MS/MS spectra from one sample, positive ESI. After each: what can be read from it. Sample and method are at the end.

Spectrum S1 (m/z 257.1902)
257.190	999	precursor
145.101	976	C11H13+
159.119	799
239.180	747	C18H23+ (H2O lost)
131.086	740	C10H11+
183.117	526	C14H15+ (C4H10O lost)
173.132	487	C13H17+ (C5H8O lost)
157.101	478	C12H13+
171.119	432
121.101	421
81.070	391	C6H9+
197.132	351	C15H17+ (C3H8O lost)
117.070	331	C9H9+
129.070	325	C10H9+
227.132	281
143.086	263	C11H11+
119.086	250	C9H11+
95.086	249	C7H11+
93.070	232	C7H9+
169.104	227
133.103	219
147.119	202
199.151	178
240.187	165	C18H24+•
141.072	149
163.114	149
155.088	142
109.102	140	C8H13+
Call: Composition C18H25O+; not identified further. Confidence 1.00. Retention time: 285 s.

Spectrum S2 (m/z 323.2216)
291.195	999
81.070	963	C6H9+
111.044	776	C6H7O2+
273.185	572
163.112	542	C11H15O+
125.096	532	C8H13O+
93.070	480	C7H9+
123.080	456	C8H11O+
107.086	449	C8H11+
97.101	444	C7H13+
95.086	416	C7H11+
79.054	402	C6H7+
109.101	399	C8H13+
119.086	397	C9H11+
107.049	392	C7H7O+
233.154	390
95.049	384	C6H7O+
137.096	367	C9H13O+
105.070	350	C8H9+
131.086	314	C10H11+
91.054	310	C7H7+
147.080	304	C10H11O+
193.122	298	C12H17O2+
145.101	298	C11H13+
109.065	291	C7H9O+
135.080	277	C9H11O+
292.198	274
161.096	262	C11H13O+
Call: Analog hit: FA 18:3;O2 | [M+H-H2O]+ | delta +30.0106 | +CH2O. Ion formula C19H31O4+. Treat the relationship as a lead only. Retention time: 280 s.

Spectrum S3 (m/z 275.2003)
275.200	999	precursor
133.101	476	C10H13+
105.070	360	C8H9+
119.086	355	C9H11+
147.117	259	C11H15+
173.133	219	C13H17+
81.070	198	C6H9+
91.054	197	C7H7+
145.101	196	C11H13+
93.070	184	C7H9+
159.117	178	C12H15+
107.086	176	C8H11+
131.086	158	C10H11+
121.101	155
257.190	148	C18H25O+ (H2O lost)
95.086	145	C7H11+
135.080	120	C9H11O+
79.054	112	C6H7+
157.101	102	C12H13+
109.101	94	C8H13+
109.065	91	C7H9O+
135.117	89	C10H15+
239.179	87	C18H23+ (2 H2O lost)
149.096	77	C10H13O+
183.117	73
161.133	71	C12H17+
171.117	66	C13H15+
117.070	65	C9H9+
Call: Composition C18H27O2+; not identified further. Likely class: Fatty Acyls. Confidence 1.00. Retention time: 282 s.

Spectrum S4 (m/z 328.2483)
93.070	999	C7H9+
79.054	832	C6H7+
109.101	799	C8H13+
121.101	773
107.086	635	C8H11+
81.070	581	C6H9+
95.086	531	C7H11+
275.200	519	C18H27O2+ (2 H2O + NH3 lost)
173.120	498	C12H15N+•
91.054	478	C7H7+
88.112	460
125.096	442	C8H13O+
119.086	435	C9H11+
105.070	427	C8H9+
133.101	404	C10H13+
227.132	401
97.101	367	C7H13+
137.096	332	C9H13O+
296.222	332	C17H30NO3+ (CH4O lost)
83.086	325	C6H11+
147.119	298
95.050	296	C6H7O+
145.102	292	C11H13+
189.112	279	C9H17O4+
181.123	257	C11H17O2+
191.107	240
155.107	222	C9H15O2+
159.119	218
Call: Composition C18H34NO4+; not identified further. Confidence 1.00. Retention time: 272 s.

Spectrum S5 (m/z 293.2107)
275.200	999	C18H27O2+ (H2O lost)
107.085	742	C8H11+
95.049	458	C6H7O+
293.210	362	precursor
133.101	343	C10H13+
93.070	294	C7H9+
95.085	290	C7H11+
81.070	282	C6H9+
149.096	276	C10H13O+
119.085	274	C9H11+
105.070	272	C8H9+
79.054	264	C6H7+
276.203	243
125.096	239	C8H13O+
121.101	228
145.101	210	C11H13+
97.101	210	C7H13+
147.117	207	C11H15+
163.112	194	C11H15O+
91.054	188	C7H7+
159.117	175	C12H15+
97.065	174	C6H9O+
109.101	170	C8H13+
223.133	169	C13H19O3+ (C5H10 lost)
131.085	157	C10H11+
189.112	147
83.086	133	C6H11+
135.080	132	C9H11O+
Call: Composition C18H29O3+; not identified further. Confidence 1.00. Retention time: 276 s.

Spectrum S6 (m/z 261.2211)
261.221	999	precursor
243.211	394	C18H27+ (H2O lost)
121.101	312
135.117	284	C10H15+
149.133	283	C11H17+
93.070	265	C7H9+
107.086	245	C8H11+
163.148	232	C12H19+ (C6H10O lost)
81.070	214	C6H9+
95.086	197	C7H11+
79.054	133	C6H7+
109.101	120	C8H13+
161.133	118	C12H17+
147.117	110	C11H15+
145.101	110	C11H13+
119.086	106	C9H11+
173.133	106	C13H17+ (C5H12O lost)
244.214	106
159.117	100	C12H15+
133.101	95	C10H13+
131.086	89	C10H11+
105.070	80	C8H9+
187.151	76
91.054	75	C7H7+
177.164	70	C13H21+ (C5H8O lost)
175.148	52	C13H19+ (C5H10O lost)
123.117	48	C9H15+
83.086	42	C6H11+
Call: Composition C18H29O+; not identified further. Likely class: Fatty Acyls. Confidence 1.00. Retention time: 288 s.

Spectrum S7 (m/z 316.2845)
316.284	999	precursor
280.263	421	C18H34NO+ (2 H2O lost)
298.273	307	C18H36NO2+ (H2O lost)
95.086	243	C7H11+
109.101	225	C8H13+
81.070	219	C6H9+
93.070	110	C7H9+
137.096	110	C9H13O+
119.086	103	C9H11+
281.266	96
83.086	92	C6H11+
107.086	90	C8H11+
151.076	90
121.103	75
123.117	71	C9H15+
79.055	69	C6H7+
299.277	69
97.101	68	C7H13+
262.257	58
133.101	56	C10H13+
90.055	53	C3H8NO2+
105.071	44
151.114	43
97.066	40
135.082	40
207.141	39
147.119	36
113.061	35
Call: Ion C18H38NO3+, likely [M+H]+ of C18H37NO3; structure open. Confidence 0.91. Retention time: 279 s.

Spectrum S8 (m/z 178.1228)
178.123	999	precursor
119.049	494	C8H7O+ (C3H9N lost)
150.055	250
91.054	153	C7H7+ (C4H9NO lost)
97.991	85
116.002	69
120.052	43
151.058	31
122.060	29	C7H8NO+ (C4H8 lost)
135.031	27
95.049	23	C6H7O+ (C5H9N lost)
88.022	21
151.076	18
165.042	12
92.058	12
121.065	11
Call: Composition C11H16NO+; not identified further. Confidence 0.96. Retention time: 267 s.

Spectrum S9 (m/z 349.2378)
275.200	999	C18H27O2+ (C3H6O2 lost)
349.240	301	precursor
133.101	267	C10H13+
276.204	263
229.075	250
81.070	237	C6H9+
95.086	227	C7H11+
105.070	215	C8H9+
93.070	198	C7H9+
147.117	198	C11H15+
145.101	197	C11H13+
119.086	195	C9H11+
107.086	194	C8H11+
257.190	182	C18H25O+ (C3H8O3 lost)
131.085	175	C10H11+
121.101	138
91.054	136	C7H7+
159.117	130	C12H15+
121.066	129
109.065	127	C7H9O+
213.080	123
163.114	114
79.054	112	C6H7+
247.085	108
137.060	108
149.098	105
173.133	101	C13H17+
151.112	100	C10H15O+
Call: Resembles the [M+H-2H2O]+ spectrum of FA 18:2;O3 (m/z 293.2111); the precursor differs by +C3H4O. Ion formula C21H33O4+. The scaffold is a hypothesis. Retention time: 278 s.

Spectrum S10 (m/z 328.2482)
189.112	999	C9H17O4+
275.200	873	C18H27O2+ (2 H2O + NH3 lost)
107.086	805	C8H11+
125.096	764	C8H13O+
97.101	546	C7H13+
276.203	209
83.086	176	C6H11+
171.102	163	C9H15O3+
79.054	133	C6H7+
190.115	117
81.070	114	C6H9+
257.190	108	C18H25O+ (H9NO3 lost)
133.101	108	C10H13+
105.070	104	C8H9+
147.117	95	C11H15+
93.070	93	C7H9+
145.101	93	C11H13+
149.096	90	C10H13O+
135.081	81	C9H11O+
95.086	80	C7H11+
293.211	80	C18H29O3+ (H2O + NH3 lost)
126.100	77
91.054	73	C7H7+
119.086	72	C9H11+
108.089	70
153.091	64	C9H13O2+
161.133	54	C12H17+
159.117	48	C12H15+
Call: Ion C18H34NO4+, likely [M+NH4]+ of C18H30O4; structure open. Confidence 0.96. Retention time: 266 s.

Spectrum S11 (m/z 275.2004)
275.200	999	precursor
133.101	356	C10H13+
105.070	337	C8H9+
119.086	316	C9H11+
147.117	298	C11H15+
91.054	208	C7H7+
145.101	177	C11H13+
107.086	127	C8H11+
81.070	127	C6H9+
93.070	125	C7H9+
159.117	120	C12H15+
131.086	114	C10H11+
95.086	111	C7H11+
121.101	84
161.133	81	C12H17+
257.190	81	C18H25O+ (H2O lost)
79.054	77	C6H7+
173.133	69	C13H17+
171.117	63	C13H15+
109.102	59
149.096	57	C10H13O+
83.086	54	C6H11+
134.105	53
135.117	53	C10H15+
117.070	53	C9H9+
197.133	39	C15H17+ (C3H10O2 lost)
97.101	38	C7H13+
157.101	38	C12H13+
Call: Composition C18H27O2+; not identified further. Likely class: Fatty Acyls. Confidence 1.00. Retention time: 270 s.

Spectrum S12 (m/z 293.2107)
275.200	999	C18H27O2+ (H2O lost)
81.070	741	C6H9+
107.085	483	C8H11+
119.085	424	C9H11+
133.101	380	C10H13+
293.210	365	precursor
105.070	358	C8H9+
95.085	355	C7H11+
147.117	321	C11H15+
109.065	286	C7H9O+
93.070	285	C7H9+
79.054	250	C6H7+
91.054	247	C7H7+
276.203	245
121.101	236
109.101	223	C8H13+
145.101	203	C11H13+
95.049	187	C6H7O+
149.096	183	C10H13O+
159.117	170	C12H15+
151.112	169	C10H15O+
131.085	158	C10H11+
83.086	155	C6H11+
123.080	153	C8H11O+
163.112	140	C11H15O+
257.190	138	C18H25O+ (2 H2O lost)
135.117	128	C10H15+
137.096	121	C9H13O+
Call: Composition C18H29O3+; not identified further. Likely class: Fatty Acyls. Confidence 1.00. Retention time: 282 s.

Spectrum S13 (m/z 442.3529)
286.237	999	C16H32NO3+
287.240	208
254.211	162	C15H28NO2+
442.353	98	precursor
424.342	61	C25H46NO4+ (H2O lost)
268.227	58	C16H30NO2+
255.215	30
184.133	30
88.112	24
198.149	23
166.123	21
Call: Best ion formula, uncertain: C25H48NO5+. Confidence 0.69. Retention time: 279 s.

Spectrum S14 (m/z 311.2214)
293.210	999	C18H29O3+ (H2O lost)
275.200	584	C18H27O2+ (2 H2O lost)
237.152	510
95.049	449	C6H7O+
209.117	362	C12H17O3+
237.116	317
294.214	252
93.070	236	C7H9+
81.070	225	C6H9+
95.086	208	C7H11+
111.044	183	C6H7O2+
121.101	183
133.101	169	C10H13+
159.117	147	C12H15+
177.127	144	C12H17O+
107.085	137	C8H11+
276.203	137
135.080	135	C9H11O+
109.101	130	C8H13+
119.086	127	C9H11+
105.070	126	C8H9+
135.118	112
139.112	109	C9H15O+
145.101	104	C11H13+
149.096	104	C10H13O+
207.138	102	C13H19O2+
79.054	102	C6H7+
147.117	101	C11H15+
Call: Composition C18H31O4+; not identified further. Confidence 1.00. Retention time: 274 s.

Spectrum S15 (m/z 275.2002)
275.200	999	precursor
133.101	493	C10H13+
105.070	334	C8H9+
119.086	307	C9H11+
147.117	268	C11H15+
93.070	212	C7H9+
107.086	210	C8H11+
91.054	203	C7H7+
81.070	178	C6H9+
145.101	177	C11H13+
121.101	170
159.117	146	C12H15+
79.054	143	C6H7+
95.086	138	C7H11+
135.117	133	C10H15+
257.190	126	C18H25O+ (H2O lost)
131.086	116	C10H11+
173.133	105	C13H17+
149.096	98	C10H13O+
109.101	83	C8H13+
135.080	75	C9H11O+
239.180	63	C18H23+ (2 H2O lost)
161.133	62	C12H17+
149.133	61	C11H17+
117.070	59	C9H9+
151.112	58	C10H15O+
163.112	55	C11H15O+
157.101	55	C12H13+
Call: Composition C18H27O2+; not identified further. Likely class: Fatty Acyls. Confidence 1.00. Retention time: 288 s.

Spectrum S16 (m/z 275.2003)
275.200	999	precursor
173.133	809	C13H17+
133.101	519	C10H13+
119.086	501	C9H11+
159.117	418	C12H15+
105.070	417	C8H9+
135.080	409	C9H11O+
121.101	395
145.101	382	C11H13+
93.070	323	C7H9+
147.117	318	C11H15+
107.086	316	C8H11+
131.086	314	C10H11+
257.190	302	C18H25O+ (H2O lost)
157.101	300	C12H13+
95.086	292	C7H11+
199.148	260	C15H19+ (C3H8O2 lost)
91.054	235	C7H7+
137.096	234	C9H13O+
109.065	193	C7H9O+
183.117	187
174.140	170	C13H18+•
111.080	170	C7H11O+
171.117	163	C13H15+
81.070	157	C6H9+
239.179	151	C18H23+ (2 H2O lost)
109.101	150	C8H13+
133.065	146	C9H9O+
Call: Composition C18H27O2+; not identified further. Likely class: Prenol lipids. Confidence 1.00. Retention time: 276 s.

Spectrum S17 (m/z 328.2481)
109.101	999	C8H13+
173.117	831	C9H17O3+
81.070	669	C6H9+
93.070	606	C7H9+
133.101	514	C10H13+
95.086	505	C7H11+
119.086	484	C9H11+
79.054	466	C6H7+
107.086	453	C8H11+
105.070	402	C8H9+
91.054	393	C7H7+
121.101	387
275.200	303	C18H27O2+ (2 H2O + NH3 lost)
155.107	287	C9H15O2+
147.117	269	C11H15+
137.096	252	C9H13O+
135.117	247	C10H15+
131.086	232	C10H11+
83.086	207	C6H11+
95.049	201	C6H7O+
145.101	197	C11H13+
159.117	165	C12H15+
97.101	156	C7H13+
125.096	134	C8H13O+
117.070	131	C9H9+
149.096	130	C10H13O+
181.122	126	C11H17O2+
97.065	118	C6H9O+
Call: Ion C18H34NO4+, likely [M+NH4]+ of C18H30O4; structure open. Confidence 0.99. Retention time: 284 s.

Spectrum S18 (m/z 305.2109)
305.210	999	precursor
81.070	718	C6H9+
289.180	621	C18H25O3+ (CH4 lost)
109.065	578	C7H9O+
147.044	458	C9H7O2+
119.086	454	C9H11+
273.184	441	C18H25O2+ (CH4O lost)
93.070	438	C7H9+
131.085	395	C10H11+
107.086	390	C8H11+
79.054	381	C6H7+
95.086	379	C7H11+
149.096	362	C10H13O+
135.080	348	C9H11O+
105.070	347	C8H9+
91.054	334	C7H7+
95.049	320	C6H7O+
145.101	320	C11H13+
133.102	308	C10H13+
107.049	284	C7H7O+
109.101	275	C8H13+
121.065	272	C8H9O+
159.119	268
161.097	240	C11H13O+
275.201	238	C18H27O2+ (CH2O lost)
147.081	235	C10H11O+
123.081	230	C8H11O+
121.101	215
Call: Composition C19H29O3+; not identified further. Confidence 1.00. Retention time: 265 s.

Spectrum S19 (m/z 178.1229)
178.123	999	precursor
119.049	470	C8H7O+ (C3H9N lost)
150.055	258
91.054	148	C7H7+ (C4H9NO lost)
97.991	87
116.002	68
120.053	48
151.058	28
122.060	26	C7H8NO+ (C4H8 lost)
135.031	22
95.049	20	C6H7O+ (C5H9N lost)
88.022	17
121.065	15
92.058	12
134.013	11
165.042	10
Call: Composition C11H16NO+; not identified further. Confidence 0.96. Retention time: 273 s.

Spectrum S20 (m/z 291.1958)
131.049	999	C9H7O+
144.081	413
107.086	155	C8H11+
275.200	142
132.053	116
103.054	82	C8H7+
291.195	78	precursor
274.122	72
149.096	67	C10H13O+
81.070	67	C6H9+
119.086	62	C9H11+
105.070	60	C8H9+
125.096	55	C8H13O+
93.070	53	C7H9+
145.084	53
145.101	53	C11H13+
133.101	52	C10H13+
91.054	52	C7H7+
95.086	50	C7H11+
79.054	48	C6H7+
97.101	45	C7H13+
273.185	43	C18H25O2+ (H2O lost)
107.049	42	C7H7O+
121.101	42
131.086	41	C10H11+
95.049	38
109.101	38
147.117	34
Call: Composition C18H27O3+; not identified further. Confidence 1.00. Retention time: 270 s.

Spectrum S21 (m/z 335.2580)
335.257	999	precursor
95.086	735	C7H11+
81.070	725	C6H9+
93.070	425	C7H9+
109.101	362	C8H13+
107.086	359	C8H11+
121.101	339
135.117	272	C10H15+
243.211	238	C18H27+ (C3H8O3 lost)
131.049	234	C9H7O+
79.054	211	C6H7+
261.221	189	C18H29O+ (C3H6O2 lost)
131.086	181	C10H11+
123.117	180	C9H15+
133.101	174	C10H13+
119.086	168	C9H11+
145.101	161	C11H13+
149.133	161	C11H17+
105.070	151	C8H9+
159.117	141	C12H15+
91.054	138	C7H7+
147.117	134	C11H15+
173.132	128	C13H17+
161.133	118	C12H17+
144.081	111
291.149	108
83.086	98	C6H11+
163.151	92
Call: Composition C21H35O3+; not identified further. Confidence 1.00. Retention time: 270 s.

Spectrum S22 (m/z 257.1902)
121.101	999
257.190	805	precursor
135.080	475	C9H11O+
199.148	421	C15H19+ (C3H6O lost)
93.070	218	C7H9+
173.133	214	C13H17+ (C5H8O lost)
119.086	195	C9H11+
107.086	191	C8H11+
157.101	189	C12H13+
145.101	171	C11H13+
239.179	163	C18H23+ (H2O lost)
159.117	151	C12H15+ (C6H10O lost)
105.070	147	C8H9+
143.086	136	C11H11+
95.086	127	C7H11+
109.101	125	C8H13+
133.101	123	C10H13+
131.086	119	C10H11+
213.164	118	C16H21+ (C2H4O lost)
122.105	111
137.096	110	C9H13O+
197.132	109	C15H17+ (C3H8O lost)
183.117	100	C14H15+ (C4H10O lost)
171.117	97	C13H15+ (C5H10O lost)
200.151	94
215.179	85	C16H23+ (C2H2O lost)
109.065	82	C7H9O+
169.101	78	C13H13+ (C5H12O lost)
Call: Composition C18H25O+; not identified further. Likely class: Prenol lipids. Confidence 1.00. Retention time: 273 s.

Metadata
Organism: Zea mays with Bacillus subtilis
Instrument: Q-Exactive
Preparation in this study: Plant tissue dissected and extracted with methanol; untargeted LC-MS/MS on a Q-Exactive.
Material: corn plant tissue
Treatment: Bacillus subtilis inoculation
Extract: methanol
Data set: Corn-Bacillus Interaction V
Accession: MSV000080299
